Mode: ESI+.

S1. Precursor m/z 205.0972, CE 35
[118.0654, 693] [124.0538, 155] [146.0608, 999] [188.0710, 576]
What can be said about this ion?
The ion is C11H13N2O2+. (p = 1.00). Eluted at 298 s.
Peak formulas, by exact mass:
  m/z 188.0710 C11H10NO2+ (loss of NH3)
  m/z 146.0608 C9H8NO+ (loss of C2H5NO)
  m/z 118.0654 C8H8N+ (loss of C3H5NO2)
Candidates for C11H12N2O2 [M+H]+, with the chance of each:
  Tryptophan, NC(Cc1c[nH]c2ccccc12)C(=O)O (0.11)
  2-(1H-indol-3-ylmethylamino)acetic acid, O=C(O)CNCc1c[nH]c2ccccc12 (0.04)
  other (0.85)

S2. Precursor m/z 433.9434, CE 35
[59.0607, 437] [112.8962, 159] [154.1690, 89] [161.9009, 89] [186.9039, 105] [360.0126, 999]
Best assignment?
No annotation. Eluted at 298 s.

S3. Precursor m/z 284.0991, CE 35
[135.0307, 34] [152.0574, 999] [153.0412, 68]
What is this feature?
Ion C10H14N5O5+, likely [M+H]+ of C10H13N5O5; structure open. Class: Purine nucleosides. (p = 1.00). Eluted at 298 s.
Peak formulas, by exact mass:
  m/z 153.0412 C5H5N4O2+ (loss of C5H9NO3)
  m/z 152.0574 C5H6N5O+ (loss of C5H8O4)
Candidates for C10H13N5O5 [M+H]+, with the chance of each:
  Guanosine, Nc1nc2c(ncn2C2OC(CO)C(O)C2O)c(=O)[nH]1 (0.43)
  other (0.57)

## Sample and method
Organism: Vibrio cholerae
Mass spectrometer: Thermo Fusion Orbitrap
Material: bacterial cells
Strain: N16961 background
Genotype: wild type
Method: hilic pos
Sample metadata: sample source: Bacterial origin
Dataset: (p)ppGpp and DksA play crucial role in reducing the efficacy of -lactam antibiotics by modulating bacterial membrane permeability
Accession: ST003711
